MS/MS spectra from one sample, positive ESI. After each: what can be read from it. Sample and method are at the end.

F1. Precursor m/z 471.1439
107.049; 90 (C7H7O+) / 123.044; 31 (C7H7O2+) / 137.023; 33 (C7H5O3+) / 185.060; 16 (C12H9O2+) / 197.060; 30 (C13H9O2+) / 213.055; 18 (C13H9O3+) / 215.070; 100 (C13H11O3+) / 216.074; 17 / 231.065; 83 (C13H11O4+) / 232.069; 15 / 241.049; 14 (C14H9O4+) / 243.065; 53 (C14H11O4+) / 244.072; 26 (C14H12O4+•) / 255.064; 63 (C15H11O4+) / 256.069; 13 / 267.065; 26 (C16H11O4+) / 343.096; 16 (C22H15O4+) / 348.099; 26 (C21H16O5+•) / 361.107; 35 (C22H17O5+) / 365.103; 25 / 377.102; 17 (C22H17O6+ (C6H6O lost)) / 471.143; 19 (precursor)
Annotation: Likely formula C28H22O7 ([M+H]+, ion C28H23O7+). Estimated probability 0.88. It comes off at 4.6 min.
Possible structures for C28H22O7 [M+H]+ (probability): Scirpusin a, Oc1ccc(C=Cc2cc(O)cc3c2C(c2cc(O)cc(O)c2)C(c2ccc(O)c(O)c2)O3)cc1, p=0.15 | other, p=0.85

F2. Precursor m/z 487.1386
123.044; 100 (C7H7O2+) / 137.023; 69 (C7H5O3+) / 197.060; 52 (C13H9O2+) / 213.055; 19 (C13H9O3+) / 215.070; 28 (C13H11O3+) / 225.055; 30 (C14H9O3+) / 231.065; 98 (C13H11O4+) / 239.070; 20 (C15H11O3+) / 241.049; 30 (C14H9O4+) / 243.065; 88 (C14H11O4+) / 244.072; 68 (C14H12O4+•) / 255.065; 78 (C15H11O4+) / 267.065; 41 (C16H11O4+) / 268.070; 22 / 345.076; 21 (C21H13O5+) / 349.107; 29 (C21H17O5+) / 359.092; 18 (C22H15O5+) / 363.086; 21 (C21H15O6+) / 364.093; 26 (C21H16O6+•) / 365.100; 17 / 377.102; 76 (C22H17O6+) / 378.106; 22
Annotation: The ion is C28H23O8+. Estimated probability 1.00. It comes off at 4.3 min.

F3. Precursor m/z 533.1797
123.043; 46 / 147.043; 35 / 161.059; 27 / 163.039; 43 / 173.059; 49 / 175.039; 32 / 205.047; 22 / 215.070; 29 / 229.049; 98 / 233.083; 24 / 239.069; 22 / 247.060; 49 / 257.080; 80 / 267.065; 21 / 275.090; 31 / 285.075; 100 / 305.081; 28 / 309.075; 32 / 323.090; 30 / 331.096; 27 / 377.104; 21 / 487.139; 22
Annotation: Not annotated. It comes off at 4.6 min.

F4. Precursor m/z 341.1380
133.063; 11 / 137.060; 100 (C8H9O2+) / 138.064; 9 / 161.060; 18 (C10H9O2+) / 175.076; 17 (C11H11O2+) / 187.074; 11 / 191.086; 19 (C15H11+) / 199.078; 10 / 203.087; 17 / 219.079; 28 / 220.087; 11 / 231.080; 17 (C17H11O+) / 232.086; 8 / 247.075; 13 (C17H11O2+ (C3H10O3 lost)) / 248.084; 13 / 251.107; 46 (C17H15O2+ (C3H6O3 lost)) / 259.075; 11 (C18H11O2+ (C2H10O3 lost)) / 277.084; 10 / 279.102; 14 / 280.110; 9 / 291.100; 11 / 296.102; 8
Annotation: The ion is C20H21O5+. Estimated probability 1.00. It comes off at 4.4 min.
Possible structures for C20H22O6 [M+H-H2O]+ (probability): Dehydrodiconiferyl alcohol, COc1cc(C2Oc3c(OC)cc(C=CCO)cc3C2CO)ccc1O, p=0.08 | COc1cc(C2Oc3cc(C=CCO)cc(OC)c3C2CO)ccc1O, p=0.03 | other, p=0.89

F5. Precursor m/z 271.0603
81.031; 6 / 105.037; 10 / 135.045; 6 (C8H7O2+) / 137.023; 78 (C7H5O3+) / 141.069; 21 (C11H9+) / 147.043; 7 (C9H7O2+) / 153.070; 10 (C12H9+) / 161.021; 16 / 163.036; 6 / 165.069; 7 (C13H9+) / 169.065; 14 (C12H9O+) / 181.065; 8 (C13H9O+ (C2H2O4 lost)) / 187.077; 10 / 197.061; 40 / 198.065; 8 / 200.043; 11 / 215.069; 59 (C13H11O3+ (C2O2 lost)) / 225.054; 81 (C14H9O3+ (CH2O2 lost)) / 243.063; 14 / 253.051; 29 / 254.054; 5 / 271.060; 100 (precursor)
Annotation: The ion is C15H11O5+. Estimated probability 1.00. It comes off at 4.5 min.

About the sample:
Source given for the study: food metagenome
Mass spectrometer: maXis
Material: Frederick (purple) passion fruit
Method: dilution 1x
Title: GFOP - subsets - Qemistree
Repository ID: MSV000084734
